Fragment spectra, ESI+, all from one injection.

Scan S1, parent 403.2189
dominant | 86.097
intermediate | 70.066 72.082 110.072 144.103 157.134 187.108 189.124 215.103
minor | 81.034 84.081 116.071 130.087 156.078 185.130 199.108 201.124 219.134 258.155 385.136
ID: Ion C17H31N4O7+, likely [M+H]+ of C17H30N4O7; structure open. Class: Polypeptides. Confidence 0.94. Elutes at 6.9 min.
Assigned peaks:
  215.103 = C9H15N2O4+
  201.124 = C9H17N2O3+
  199.108 = C9H15N2O3+
  189.124 = C8H17N2O3+
  187.108 = C8H15N2O3+
  185.130 = C9H17N2O2+
  157.134 = C8H17N2O+
  156.078 = C6H10N3O2+
  144.103 = C7H14NO2+
  130.087 = C6H12NO2+
  116.071 = C5H10NO2+
  110.072 = C5H8N3+
  86.097 = C5H12N+
  84.081 = C5H10N+
  81.034 = C5H5O+
  72.082 = C4H10N+
  70.066 = C4H8N+

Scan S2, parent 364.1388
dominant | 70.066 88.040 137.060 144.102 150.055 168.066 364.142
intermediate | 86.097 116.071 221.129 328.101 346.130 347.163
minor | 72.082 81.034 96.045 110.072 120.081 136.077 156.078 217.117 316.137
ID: Ion formula probably C18H22NO7+. Confidence 0.72. Elutes at 6.9 min.
Assigned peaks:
  364.142 = precursor
  346.130 = C18H20NO6+
  168.066 = C8H10NO3+
  150.055 = C8H8NO2+
  144.102 = C7H14NO2+
  137.060 = C8H9O2+
  136.077 = C8H10NO+
  120.081 = C8H10N+
  116.071 = C5H10NO2+
  96.045 = C5H6NO+
  88.040 = C3H6NO2+
  86.097 = C5H12N+
  81.034 = C5H5O+
  72.082 = C4H10N+
  70.066 = C4H8N+

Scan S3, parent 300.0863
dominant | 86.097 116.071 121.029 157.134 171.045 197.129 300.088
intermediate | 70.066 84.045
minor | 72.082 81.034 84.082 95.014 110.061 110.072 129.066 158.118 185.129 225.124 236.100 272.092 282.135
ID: Level 4: C16H14NO5+. Elutes at 6.9 min.
Assigned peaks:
  300.088 = precursor
  171.045 = C11H7O2+
  121.029 = C7H5O2+
  110.061 = C6H8NO+
  95.014 = C5H3O2+
  84.045 = C4H6NO+
  81.034 = C5H5O+
  70.066 = C4H8N+

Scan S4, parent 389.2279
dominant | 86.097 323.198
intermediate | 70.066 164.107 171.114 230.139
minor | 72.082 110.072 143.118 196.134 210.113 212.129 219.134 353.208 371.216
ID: The ion is C18H33N2O7+. Confidence 0.94. Elutes at 6.9 min.
Assigned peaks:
  353.208 = C18H29N2O5+
  323.198 = C17H27N2O4+
  230.139 = C11H20NO4+
  219.134 = C9H19N2O4+
  212.129 = C11H18NO3+
  210.113 = C11H16NO3+
  196.134 = C11H18NO2+
  171.114 = C8H15N2O2+
  164.107 = C10H14NO+
  143.118 = C7H15N2O+
  86.097 = C5H12N+
  72.082 = C4H10N+
  70.066 = C4H8N+

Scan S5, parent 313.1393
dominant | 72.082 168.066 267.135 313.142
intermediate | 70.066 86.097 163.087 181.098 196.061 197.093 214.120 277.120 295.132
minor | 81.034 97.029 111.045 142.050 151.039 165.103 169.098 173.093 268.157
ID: The ion is C14H21N2O6+. Confidence 0.94. Elutes at 6.9 min.
Assigned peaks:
  313.142 = precursor
  277.120 = C14H17N2O4+
  267.135 = C13H19N2O4+
  197.093 = C9H13N2O3+
  196.061 = C9H10NO4+
  181.098 = C9H13N2O2+
  173.093 = C7H13N2O3+
  169.098 = C8H13N2O2+
  168.066 = C8H10NO3+
  165.103 = C9H13N2O+
  163.087 = C9H11N2O+
  151.039 = C8H7O3+
  142.050 = C6H8NO3+
  111.045 = C6H7O2+
  97.029 = C5H5O2+
  86.097 = C5H12N+
  81.034 = C5H5O+
  72.082 = C4H10N+
  70.066 = C4H8N+

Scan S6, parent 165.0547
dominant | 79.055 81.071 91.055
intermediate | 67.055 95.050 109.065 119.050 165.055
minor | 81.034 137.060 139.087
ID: The ion is C9H9O3+. Confidence 1.00. Elutes at 6.9 min.
Assigned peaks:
  165.055 = precursor
  137.060 = C8H9O2+
  119.050 = C8H7O+
  109.065 = C7H9O+
  95.050 = C6H7O+
  91.055 = C7H7+
  81.071 = C6H9+
  81.034 = C5H5O+
  79.055 = C6H7+
  67.055 = C5H7+

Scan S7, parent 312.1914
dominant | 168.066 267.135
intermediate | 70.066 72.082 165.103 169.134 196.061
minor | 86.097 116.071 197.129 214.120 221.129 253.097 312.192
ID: Ion C15H26N3O4+, likely [M+H]+ of C15H25N3O4; structure open. Confidence 0.92. Elutes at 6.9 min.
Assigned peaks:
  312.192 = precursor
  267.135 = C13H19N2O4+
  221.129 = C12H17N2O2+
  214.120 = C9H16N3O3+
  197.129 = C10H17N2O2+
  196.061 = C9H10NO4+
  169.134 = C9H17N2O+
  168.066 = C8H10NO3+
  165.103 = C9H13N2O+
  116.071 = C5H10NO2+
  86.097 = C5H12N+
  72.082 = C4H10N+
  70.066 = C4H8N+

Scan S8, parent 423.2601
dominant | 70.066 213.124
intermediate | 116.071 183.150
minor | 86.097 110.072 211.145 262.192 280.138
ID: Ion C21H35N4O5+, likely [M+H]+ of C21H34N4O5; structure open. Confidence 0.99. Elutes at 6.9 min.
Assigned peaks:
  262.192 = C15H24N3O+
  213.124 = C10H17N2O3+
  211.145 = C11H19N2O2+
  183.150 = C10H19N2O+
  116.071 = C5H10NO2+
  110.072 = C5H8N3+
  86.097 = C5H12N+
  70.066 = C4H8N+

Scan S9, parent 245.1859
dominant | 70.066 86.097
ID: The ion is C12H25N2O3+. Confidence 1.00. Elutes at 6.9 min.
Assigned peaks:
  86.097 = C5H12N+
  70.066 = C4H8N+

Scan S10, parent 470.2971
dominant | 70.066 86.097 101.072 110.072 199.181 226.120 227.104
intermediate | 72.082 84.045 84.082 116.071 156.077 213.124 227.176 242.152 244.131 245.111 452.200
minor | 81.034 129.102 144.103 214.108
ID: Ion C22H40N5O6+, likely [M+H]+ of C22H39N5O6; structure open. Confidence 0.99. Elutes at 6.9 min.
Assigned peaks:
  242.152 = C11H20N3O3+
  227.176 = C12H23N2O2+
  227.104 = C10H15N2O4+
  226.120 = C10H16N3O3+
  214.108 = C10H16NO4+
  213.124 = C10H17N2O3+
  199.181 = C11H23N2O+
  156.077 = C6H10N3O2+
  144.103 = C7H14NO2+
  129.102 = C6H13N2O+
  116.071 = C5H10NO2+
  110.072 = C5H8N3+
  101.072 = C4H9N2O+
  86.097 = C5H12N+
  84.082 = C5H10N+
  84.045 = C4H6NO+
  81.034 = C5H5O+
  72.082 = C4H10N+
  70.066 = C4H8N+

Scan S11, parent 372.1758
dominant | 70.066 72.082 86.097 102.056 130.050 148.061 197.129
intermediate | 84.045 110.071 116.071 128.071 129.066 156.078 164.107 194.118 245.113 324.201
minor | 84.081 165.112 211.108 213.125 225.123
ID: Ion C16H26N3O7+, likely [M+H]+ of C16H25N3O7; structure open. Confidence 0.97. Elutes at 6.9 min.
Assigned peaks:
  213.125 = C10H17N2O3+
  211.108 = C10H15N2O3+
  197.129 = C10H17N2O2+
  194.118 = C11H16NO2+
  165.112 = C7H17O4+
  164.107 = C10H14NO+
  156.078 = C6H10N3O2+
  148.061 = C5H10NO4+
  130.050 = C5H8NO3+
  129.066 = C5H9N2O2+
  128.071 = C6H10NO2+
  116.071 = C5H10NO2+
  110.071 = C5H8N3+
  102.056 = C4H8NO2+
  86.097 = C5H12N+
  84.081 = C5H10N+
  84.045 = C4H6NO+
  72.082 = C4H10N+
  70.066 = C4H8N+

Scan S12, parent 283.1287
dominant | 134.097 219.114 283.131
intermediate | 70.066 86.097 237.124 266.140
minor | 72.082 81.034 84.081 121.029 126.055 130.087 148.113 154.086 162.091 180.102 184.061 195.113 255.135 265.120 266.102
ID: The ion is C13H19N2O5+. Confidence 0.99. Elutes at 6.9 min.
Assigned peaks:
  283.131 = precursor
  265.120 = C13H17N2O4+
  255.135 = C12H19N2O4+
  237.124 = C12H17N2O3+
  219.114 = C12H15N2O2+
  184.061 = C8H10NO4+
  180.102 = C10H14NO2+
  162.091 = C10H12NO+
  154.086 = C8H12NO2+
  148.113 = C10H14N+
  134.097 = C9H12N+
  130.087 = C6H12NO2+
  126.055 = C6H8NO2+
  121.029 = C7H5O2+
  86.097 = C5H12N+
  84.081 = C5H10N+
  81.034 = C5H5O+
  72.082 = C4H10N+
  70.066 = C4H8N+

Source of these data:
Source given for the study: cereal vinegar sediment (food)
MS platform: Q Exactive HF-X
Study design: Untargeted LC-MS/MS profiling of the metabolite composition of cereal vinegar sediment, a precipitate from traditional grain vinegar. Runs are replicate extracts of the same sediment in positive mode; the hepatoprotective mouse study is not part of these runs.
Method: positive mode, HSS T3, Q Exactive HF-X
Extract: 80% methanol
Material: cereal vinegar sediment
Dataset: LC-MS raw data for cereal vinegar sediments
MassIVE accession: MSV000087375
